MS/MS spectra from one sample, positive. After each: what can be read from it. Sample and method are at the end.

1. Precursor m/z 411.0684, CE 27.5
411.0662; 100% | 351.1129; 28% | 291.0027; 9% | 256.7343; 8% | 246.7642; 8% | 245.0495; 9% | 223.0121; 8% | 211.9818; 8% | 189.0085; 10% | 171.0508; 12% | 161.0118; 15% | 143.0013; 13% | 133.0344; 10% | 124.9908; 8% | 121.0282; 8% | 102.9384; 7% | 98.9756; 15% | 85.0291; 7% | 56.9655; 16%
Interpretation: Unassigned.

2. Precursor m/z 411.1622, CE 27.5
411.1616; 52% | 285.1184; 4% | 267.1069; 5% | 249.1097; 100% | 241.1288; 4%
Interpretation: Ion C18H28NaO9+, likely [M+Na]+ of C18H28O9; structure open.
Fragment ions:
249.1097 C12H18NaO4+
267.1069 C10H19O8+
411.1616 precursor

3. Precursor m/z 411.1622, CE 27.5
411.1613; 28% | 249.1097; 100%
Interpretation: Ion C18H28NaO9+, likely [M+Na]+ of C18H28O9; structure open.
Fragment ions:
249.1097 C12H18NaO4+
411.1613 precursor

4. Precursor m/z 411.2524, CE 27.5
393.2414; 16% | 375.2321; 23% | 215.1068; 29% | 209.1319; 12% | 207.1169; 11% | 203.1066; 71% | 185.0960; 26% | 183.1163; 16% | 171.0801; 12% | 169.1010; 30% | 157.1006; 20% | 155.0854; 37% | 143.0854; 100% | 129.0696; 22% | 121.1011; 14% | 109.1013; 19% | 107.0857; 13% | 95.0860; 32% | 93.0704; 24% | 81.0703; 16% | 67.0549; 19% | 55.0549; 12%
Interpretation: Ion formula probably C26H35O4+.
Fragment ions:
55.0549 C4H7+
67.0549 C5H7+
81.0703 C6H9+
93.0704 C7H9+
95.0860 C7H11+
107.0857 C8H11+
109.1013 C8H13+
121.1011 C9H13+
129.0696 C10H9+
143.0854 C11H11+
155.0854 C12H11+
157.1006 C12H13+
169.1010 C13H13+
171.0801 C12H11O+
183.1163 C14H15+
185.0960 C13H13O+
203.1066 C13H15O2+
207.1169 C16H15+
209.1319 C16H17+
215.1068 C14H15O2+
375.2321 C26H31O2+
393.2414 C26H33O3+

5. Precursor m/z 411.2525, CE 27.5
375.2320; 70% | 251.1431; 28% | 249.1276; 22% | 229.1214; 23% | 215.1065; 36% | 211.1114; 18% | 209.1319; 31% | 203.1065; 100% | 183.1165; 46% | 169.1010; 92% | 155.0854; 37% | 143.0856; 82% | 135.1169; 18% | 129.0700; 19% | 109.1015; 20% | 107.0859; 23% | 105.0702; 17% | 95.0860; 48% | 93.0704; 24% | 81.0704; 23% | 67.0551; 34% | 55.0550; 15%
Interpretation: Ion formula probably C26H35O4+.
Fragment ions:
55.0550 C4H7+
67.0551 C5H7+
81.0704 C6H9+
93.0704 C7H9+
95.0860 C7H11+
105.0702 C8H9+
107.0859 C8H11+
109.1015 C8H13+
129.0700 C10H9+
135.1169 C10H15+
143.0856 C11H11+
155.0854 C12H11+
169.1010 C13H13+
183.1165 C14H15+
203.1065 C13H15O2+
209.1319 C16H17+
211.1114 C15H15O+
215.1065 C14H15O2+
229.1214 C15H17O2+
249.1276 C18H17O+
251.1431 C18H19O+
375.2320 C26H31O2+

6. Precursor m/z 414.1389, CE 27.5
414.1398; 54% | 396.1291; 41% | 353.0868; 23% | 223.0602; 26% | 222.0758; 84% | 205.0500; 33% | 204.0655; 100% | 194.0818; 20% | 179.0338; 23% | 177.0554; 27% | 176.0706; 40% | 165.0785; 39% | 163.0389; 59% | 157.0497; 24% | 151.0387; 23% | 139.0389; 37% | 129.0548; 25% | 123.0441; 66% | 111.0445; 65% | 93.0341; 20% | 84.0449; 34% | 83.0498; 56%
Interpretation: Composition C18H24NO10+; not identified further.
Fragment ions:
83.0498 C5H7O+
84.0449 C4H6NO+
93.0341 C6H5O+
111.0445 C6H7O2+
123.0441 C7H7O2+
129.0548 C6H9O3+
139.0389 C7H7O3+
151.0387 C8H7O3+
157.0497 C7H9O4+
163.0389 C9H7O3+
165.0785 C9H11NO2+•
176.0706 C10H10NO2+
177.0554 C10H9O3+
179.0338 C9H7O4+
194.0818 C10H12NO3+
204.0655 C11H10NO3+
205.0500 C11H9O4+
222.0758 C11H12NO4+
223.0602 C11H11O5+
353.0868 C16H17O9+
396.1291 C18H22NO9+
414.1398 precursor

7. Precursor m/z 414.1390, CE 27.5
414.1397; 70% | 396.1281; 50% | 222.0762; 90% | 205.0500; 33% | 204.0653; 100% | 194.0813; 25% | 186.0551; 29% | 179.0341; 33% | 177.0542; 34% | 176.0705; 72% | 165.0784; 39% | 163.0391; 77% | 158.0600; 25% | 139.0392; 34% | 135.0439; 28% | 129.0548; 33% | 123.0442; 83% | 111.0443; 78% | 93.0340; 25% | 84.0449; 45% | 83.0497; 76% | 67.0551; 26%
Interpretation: Composition C18H24NO10+; not identified further.
Fragment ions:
67.0551 C5H7+
83.0497 C5H7O+
84.0449 C4H6NO+
93.0340 C6H5O+
111.0443 C6H7O2+
123.0442 C7H7O2+
129.0548 C6H9O3+
135.0439 C8H7O2+
139.0392 C7H7O3+
158.0600 C10H8NO+
163.0391 C9H7O3+
165.0784 C9H11NO2+•
176.0705 C10H10NO2+
177.0542 C10H9O3+
179.0341 C9H7O4+
186.0551 C11H8NO2+
194.0813 C10H12NO3+
204.0653 C11H10NO3+
205.0500 C11H9O4+
222.0762 C11H12NO4+
396.1281 C18H22NO9+
414.1397 precursor

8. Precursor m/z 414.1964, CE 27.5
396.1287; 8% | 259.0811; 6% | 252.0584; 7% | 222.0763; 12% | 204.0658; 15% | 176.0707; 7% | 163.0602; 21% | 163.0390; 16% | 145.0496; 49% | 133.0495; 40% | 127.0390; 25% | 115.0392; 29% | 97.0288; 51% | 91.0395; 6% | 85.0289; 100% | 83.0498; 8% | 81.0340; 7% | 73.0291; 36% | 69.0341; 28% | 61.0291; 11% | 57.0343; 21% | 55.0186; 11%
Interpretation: Ion C16H32NO11+, likely [M+NH4]+ of C16H28O11; structure open.
Fragment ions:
55.0186 C3H3O+
57.0343 C3H5O+
61.0291 C2H5O2+
69.0341 C4H5O+
73.0291 C3H5O2+
81.0340 C5H5O+
83.0498 C5H7O+
85.0289 C4H5O2+
91.0395 C3H7O3+
97.0288 C5H5O2+
115.0392 C5H7O3+
127.0390 C6H7O3+
133.0495 C5H9O4+
145.0496 C6H9O4+
163.0390 C9H7O3+
163.0602 C6H11O5+
176.0707 C10H10NO2+
204.0658 C11H10NO3+
222.0763 C11H12NO4+
Structure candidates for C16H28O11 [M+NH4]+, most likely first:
CC(C)CC(=O)OC1OC(COC2OCC(O)C(O)C2O)C(O)C(O)C1O (in silico) (0.13)
CCC(C)C(=O)OC1OC(COC2OCC(O)C(O)C2O)C(O)C(O)C1O (0.06)
other (0.81)

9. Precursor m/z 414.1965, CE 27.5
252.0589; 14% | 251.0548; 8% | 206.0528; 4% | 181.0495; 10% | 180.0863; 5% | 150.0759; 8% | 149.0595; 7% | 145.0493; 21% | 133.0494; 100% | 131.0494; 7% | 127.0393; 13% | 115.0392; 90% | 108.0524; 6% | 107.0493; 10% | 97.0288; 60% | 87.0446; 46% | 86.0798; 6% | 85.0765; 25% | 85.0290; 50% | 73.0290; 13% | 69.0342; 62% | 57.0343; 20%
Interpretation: Ion C16H32NO11+, likely [M+NH4]+ of C16H28O11; structure open.
Fragment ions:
57.0343 C3H5O+
69.0342 C4H5O+
73.0290 C3H5O2+
85.0290 C4H5O2+
87.0446 C4H7O2+
97.0288 C5H5O2+
107.0493 C7H7O+
115.0392 C5H7O3+
127.0393 C6H7O3+
131.0494 C9H7O+
133.0494 C5H9O4+
145.0493 C6H9O4+
149.0595 C9H9O2+
150.0759 C5H12NO4+
180.0863 C6H14NO5+
181.0495 C9H9O4+

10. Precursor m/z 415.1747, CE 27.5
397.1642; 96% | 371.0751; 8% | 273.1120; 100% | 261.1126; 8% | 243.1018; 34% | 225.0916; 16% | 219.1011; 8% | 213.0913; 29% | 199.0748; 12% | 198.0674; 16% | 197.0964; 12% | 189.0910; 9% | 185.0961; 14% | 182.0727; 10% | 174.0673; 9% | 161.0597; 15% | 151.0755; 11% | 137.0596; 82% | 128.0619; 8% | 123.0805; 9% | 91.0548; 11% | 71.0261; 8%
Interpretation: Composition C23H27O7+; not identified further.
Fragment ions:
91.0548 C7H7+
123.0805 C8H11O+
137.0596 C8H9O2+
151.0755 C9H11O2+
161.0597 C10H9O2+
185.0961 C13H13O+
189.0910 C12H13O2+
197.0964 C14H13O+
198.0674 C13H10O2+•
199.0748 C13H11O2+
213.0913 C14H13O2+
219.1011 C13H15O3+
225.0916 C15H13O2+
243.1018 C15H15O3+
261.1126 C15H17O4+
273.1120 C16H17O4+
397.1642 C23H25O6+

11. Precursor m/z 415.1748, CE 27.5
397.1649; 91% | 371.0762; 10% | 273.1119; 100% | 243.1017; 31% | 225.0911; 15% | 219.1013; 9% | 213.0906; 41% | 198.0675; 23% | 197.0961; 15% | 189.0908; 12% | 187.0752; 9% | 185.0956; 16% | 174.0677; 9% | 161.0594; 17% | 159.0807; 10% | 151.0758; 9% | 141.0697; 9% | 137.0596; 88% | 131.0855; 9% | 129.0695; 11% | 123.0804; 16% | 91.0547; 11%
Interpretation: Composition C23H27O7+; not identified further.
Fragment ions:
91.0547 C7H7+
123.0804 C8H11O+
129.0695 C10H9+
131.0855 C10H11+
137.0596 C8H9O2+
141.0697 C11H9+
151.0758 C9H11O2+
159.0807 C11H11O+
161.0594 C10H9O2+
185.0956 C13H13O+
187.0752 C12H11O2+
189.0908 C12H13O2+
197.0961 C14H13O+
198.0675 C13H10O2+•
213.0906 C14H13O2+
219.1013 C13H15O3+
225.0911 C15H13O2+
243.1017 C15H15O3+
273.1119 C16H17O4+
397.1649 C23H25O6+

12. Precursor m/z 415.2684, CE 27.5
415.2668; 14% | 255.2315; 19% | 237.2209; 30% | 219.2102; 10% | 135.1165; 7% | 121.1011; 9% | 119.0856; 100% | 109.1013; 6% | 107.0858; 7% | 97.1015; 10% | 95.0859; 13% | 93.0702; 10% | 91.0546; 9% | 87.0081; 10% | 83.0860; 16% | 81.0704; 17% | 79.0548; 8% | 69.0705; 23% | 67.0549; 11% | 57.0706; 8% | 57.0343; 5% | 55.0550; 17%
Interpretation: Ion C22H39O7+, likely [M+H]+ of C22H38O7; structure open.
Fragment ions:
55.0550 C4H7+
57.0343 C3H5O+
57.0706 C4H9+
67.0549 C5H7+
69.0705 C5H9+
79.0548 C6H7+
81.0704 C6H9+
83.0860 C6H11+
87.0081 C3H3O3+
91.0546 C7H7+
93.0702 C7H9+
95.0859 C7H11+
97.1015 C7H13+
107.0858 C8H11+
109.1013 C8H13+
119.0856 C9H11+
121.1011 C9H13+
135.1165 C10H15+
219.2102 C16H27+
237.2209 C16H29O+
255.2315 C16H31O2+
415.2668 precursor

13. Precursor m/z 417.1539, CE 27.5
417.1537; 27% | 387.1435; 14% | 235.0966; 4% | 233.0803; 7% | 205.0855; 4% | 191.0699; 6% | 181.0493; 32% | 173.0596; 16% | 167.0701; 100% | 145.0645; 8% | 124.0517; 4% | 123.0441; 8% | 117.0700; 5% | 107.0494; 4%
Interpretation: Composition C22H25O8+; not identified further.
Fragment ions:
107.0494 C7H7O+
117.0700 C9H9+
123.0441 C7H7O2+
145.0645 C10H9O+
167.0701 C9H11O3+
173.0596 C11H9O2+
181.0493 C9H9O4+
191.0699 C11H11O3+
233.0803 C13H13O4+
387.1435 C21H23O7+
417.1537 precursor
Structure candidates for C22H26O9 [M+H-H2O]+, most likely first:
Ciwujiatone, COc1cc(C(=O)C2COC(c3cc(OC)c(O)c(OC)c3)C2CO)cc(OC)c1O (0.34)
other (0.66)

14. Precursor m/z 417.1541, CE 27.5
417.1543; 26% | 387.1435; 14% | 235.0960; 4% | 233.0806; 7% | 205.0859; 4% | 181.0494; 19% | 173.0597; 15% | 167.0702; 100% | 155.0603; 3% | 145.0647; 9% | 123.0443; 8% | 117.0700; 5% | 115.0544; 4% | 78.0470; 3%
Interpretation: Composition C22H25O8+; not identified further.
Fragment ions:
117.0700 C9H9+
123.0443 C7H7O2+
145.0647 C10H9O+
167.0702 C9H11O3+
173.0597 C11H9O2+
181.0494 C9H9O4+
233.0806 C13H13O4+
387.1435 C21H23O7+
417.1543 precursor
Structure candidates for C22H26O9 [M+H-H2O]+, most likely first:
Ciwujiatone, COc1cc(C(=O)C2COC(c3cc(OC)c(O)c(OC)c3)C2CO)cc(OC)c1O (0.34)
other (0.66)

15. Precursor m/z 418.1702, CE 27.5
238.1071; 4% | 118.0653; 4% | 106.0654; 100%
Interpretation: Composition C18H28NO10+; not identified further.
Fragment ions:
106.0654 C7H8N+
118.0653 C8H8N+
238.1071 C12H16NO4+

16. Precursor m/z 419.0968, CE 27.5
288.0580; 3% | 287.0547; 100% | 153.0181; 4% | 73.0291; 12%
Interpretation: C20H18O10, seen as [M+H]+. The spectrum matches Kaempferol-3-O-arabinoside, O=c1c(OC2OCC(O)C(O)C2O)c(-c2ccc(O)cc2)oc2cc(O)cc(O)c12 (MSI level 2). Regioisomers cannot be ruled out by MS2.
Fragment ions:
73.0291 C3H5O2+
153.0181 C7H5O4+
287.0547 C15H11O6+

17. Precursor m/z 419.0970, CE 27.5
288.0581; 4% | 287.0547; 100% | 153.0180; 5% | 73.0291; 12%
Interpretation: Level 2: Kaempferol-3-O-arabinoside | C20H18O10 | [M+H]+ | O=c1c(OC2OCC(O)C(O)C2O)c(-c2ccc(O)cc2)oc2cc(O)cc(O)c12 Stereochemistry is not determined.
Fragment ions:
73.0291 C3H5O2+
153.0180 C7H5O4+
287.0547 C15H11O6+

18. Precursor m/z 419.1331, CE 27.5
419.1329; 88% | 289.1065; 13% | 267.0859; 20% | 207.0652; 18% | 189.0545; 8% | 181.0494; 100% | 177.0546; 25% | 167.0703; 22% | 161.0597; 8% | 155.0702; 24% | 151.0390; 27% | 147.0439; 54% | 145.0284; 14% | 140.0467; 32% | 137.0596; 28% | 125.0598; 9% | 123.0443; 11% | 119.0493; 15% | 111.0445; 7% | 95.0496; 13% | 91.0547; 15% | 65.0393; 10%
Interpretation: Composition C21H23O9+; not identified further.
Fragment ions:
65.0393 C5H5+
91.0547 C7H7+
95.0496 C6H7O+
111.0445 C6H7O2+
119.0493 C8H7O+
123.0443 C7H7O2+
125.0598 C7H9O2+
137.0596 C8H9O2+
140.0467 C7H8O3+•
145.0284 C9H5O2+
147.0439 C9H7O2+
151.0390 C8H7O3+
155.0702 C8H11O3+
161.0597 C10H9O2+
167.0703 C9H11O3+
177.0546 C10H9O3+
181.0494 C9H9O4+
189.0545 C11H9O3+
207.0652 C11H11O4+
267.0859 C13H15O6+
289.1065 C16H17O5+
419.1329 precursor

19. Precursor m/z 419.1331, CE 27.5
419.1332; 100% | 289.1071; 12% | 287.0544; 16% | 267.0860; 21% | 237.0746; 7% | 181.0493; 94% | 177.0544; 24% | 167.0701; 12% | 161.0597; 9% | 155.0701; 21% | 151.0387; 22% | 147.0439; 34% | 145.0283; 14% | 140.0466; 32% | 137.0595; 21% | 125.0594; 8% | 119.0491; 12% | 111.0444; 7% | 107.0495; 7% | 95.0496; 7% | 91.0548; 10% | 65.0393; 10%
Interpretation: Composition C21H23O9+; not identified further.
Fragment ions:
65.0393 C5H5+
91.0548 C7H7+
95.0496 C6H7O+
107.0495 C7H7O+
111.0444 C6H7O2+
119.0491 C8H7O+
125.0594 C7H9O2+
137.0595 C8H9O2+
140.0466 C7H8O3+•
145.0283 C9H5O2+
147.0439 C9H7O2+
151.0387 C8H7O3+
155.0701 C8H11O3+
161.0597 C10H9O2+
167.0701 C9H11O3+
177.0544 C10H9O3+
181.0493 C9H9O4+
267.0860 C13H15O6+
287.0544 C15H11O6+
289.1071 C16H17O5+
419.1332 precursor

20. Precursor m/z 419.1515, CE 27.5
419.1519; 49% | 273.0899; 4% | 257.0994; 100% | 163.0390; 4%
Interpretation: Ion C16H28NaO11+, likely [M+Na]+ of C16H28O11; structure open.
Fragment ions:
257.0994 C10H18NaO6+
419.1519 precursor

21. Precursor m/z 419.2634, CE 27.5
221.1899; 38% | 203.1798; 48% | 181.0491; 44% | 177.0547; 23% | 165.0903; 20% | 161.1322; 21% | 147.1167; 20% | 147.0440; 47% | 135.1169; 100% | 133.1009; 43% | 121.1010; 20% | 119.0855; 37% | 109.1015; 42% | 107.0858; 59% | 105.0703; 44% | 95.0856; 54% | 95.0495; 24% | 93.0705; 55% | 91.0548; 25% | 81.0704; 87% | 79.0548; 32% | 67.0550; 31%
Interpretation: Ion C21H39O8+, likely [M+H]+ of C21H38O8; structure open.
Fragment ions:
67.0550 C5H7+
79.0548 C6H7+
81.0704 C6H9+
91.0548 C7H7+
93.0705 C7H9+
95.0495 C6H7O+
95.0856 C7H11+
105.0703 C8H9+
107.0858 C8H11+
109.1015 C8H13+
119.0855 C9H11+
121.1010 C9H13+
133.1009 C10H13+
135.1169 C10H15+
147.0440 C9H7O2+
147.1167 C11H15+
161.1322 C12H17+
165.0903 C10H13O2+
177.0547 C10H9O3+
181.0491 C9H9O4+
203.1798 C15H23+
221.1899 C15H25O+

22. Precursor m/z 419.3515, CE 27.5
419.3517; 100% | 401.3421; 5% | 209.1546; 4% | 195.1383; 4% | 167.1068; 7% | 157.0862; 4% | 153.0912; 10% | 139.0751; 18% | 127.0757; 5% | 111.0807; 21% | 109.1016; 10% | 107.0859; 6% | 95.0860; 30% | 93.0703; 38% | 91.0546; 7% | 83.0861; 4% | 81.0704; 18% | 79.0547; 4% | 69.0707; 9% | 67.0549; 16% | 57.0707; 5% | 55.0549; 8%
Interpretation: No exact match. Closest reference: Vitamin D3, C=C1CCC(O)CC1=CC=C1CCCC2(C)C1CCC2C(C)CCCC(C)C ([M+H]+ 385.3465), shifted by +34.0055 (+H2O2). So [M+H]+ of C27H46O3. Treat the relationship as a lead only.
Fragment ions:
55.0549 C4H7+
57.0707 C4H9+
67.0549 C5H7+
69.0707 C5H9+
79.0547 C6H7+
81.0704 C6H9+
83.0861 C6H11+
91.0546 C7H7+
93.0703 C7H9+
95.0860 C7H11+
107.0859 C8H11+
109.1016 C8H13+
127.0757 C7H11O2+
139.0751 C8H11O2+
153.0912 C9H13O2+
167.1068 C10H15O2+
195.1383 C12H19O2+
209.1546 C13H21O2+
419.3517 precursor

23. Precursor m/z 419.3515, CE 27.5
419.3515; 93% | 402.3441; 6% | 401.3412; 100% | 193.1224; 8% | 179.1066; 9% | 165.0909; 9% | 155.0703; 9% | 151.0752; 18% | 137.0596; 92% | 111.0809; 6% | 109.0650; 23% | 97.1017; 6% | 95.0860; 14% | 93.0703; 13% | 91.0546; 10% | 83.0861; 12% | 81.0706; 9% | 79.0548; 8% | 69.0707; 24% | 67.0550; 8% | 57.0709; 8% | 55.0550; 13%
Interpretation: Composition C27H47O3+; not identified further.
Fragment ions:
55.0550 C4H7+
57.0709 C4H9+
67.0550 C5H7+
69.0707 C5H9+
79.0548 C6H7+
81.0706 C6H9+
83.0861 C6H11+
91.0546 C7H7+
93.0703 C7H9+
95.0860 C7H11+
97.1017 C7H13+
109.0650 C7H9O+
111.0809 C7H11O+
137.0596 C8H9O2+
151.0752 C9H11O2+
155.0703 C8H11O3+
165.0909 C10H13O2+
179.1066 C11H15O2+
193.1224 C12H17O2+
401.3412 C27H45O2+
419.3515 precursor

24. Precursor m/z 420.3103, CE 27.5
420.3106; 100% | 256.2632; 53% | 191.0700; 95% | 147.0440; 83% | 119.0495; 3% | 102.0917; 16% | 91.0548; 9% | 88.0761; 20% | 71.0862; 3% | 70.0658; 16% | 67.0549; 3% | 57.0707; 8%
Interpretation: Ion formula probably C25H42NO4+.
Fragment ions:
57.0707 C4H9+
70.0658 C4H8N+
88.0761 C4H10NO+
91.0548 C7H7+
102.0917 C5H12NO+
147.0440 C9H7O2+
191.0700 C11H11O3+
256.2632 C16H34NO+
420.3106 precursor

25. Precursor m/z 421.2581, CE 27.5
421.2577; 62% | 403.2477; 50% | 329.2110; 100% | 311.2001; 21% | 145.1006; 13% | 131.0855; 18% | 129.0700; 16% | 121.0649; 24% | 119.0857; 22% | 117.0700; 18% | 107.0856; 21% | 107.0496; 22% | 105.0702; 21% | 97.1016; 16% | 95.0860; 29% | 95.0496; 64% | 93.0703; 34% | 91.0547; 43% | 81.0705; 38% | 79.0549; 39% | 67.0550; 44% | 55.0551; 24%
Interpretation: Composition C24H37O6+; not identified further.
Fragment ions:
55.0551 C4H7+
67.0550 C5H7+
79.0549 C6H7+
81.0705 C6H9+
91.0547 C7H7+
93.0703 C7H9+
95.0496 C6H7O+
95.0860 C7H11+
97.1016 C7H13+
105.0702 C8H9+
107.0496 C7H7O+
107.0856 C8H11+
117.0700 C9H9+
119.0857 C9H11+
121.0649 C8H9O+
129.0700 C10H9+
131.0855 C10H11+
145.1006 C11H13+
311.2001 C21H27O2+
329.2110 C21H29O3+
403.2477 C24H35O5+
421.2577 precursor

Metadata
Species named by the depositors: Kadsura longipedunculata
MS platform: Q Exactive
Title: Reference metabolome of Kadsura longipedunculata, several tissues, redundant spectra removed
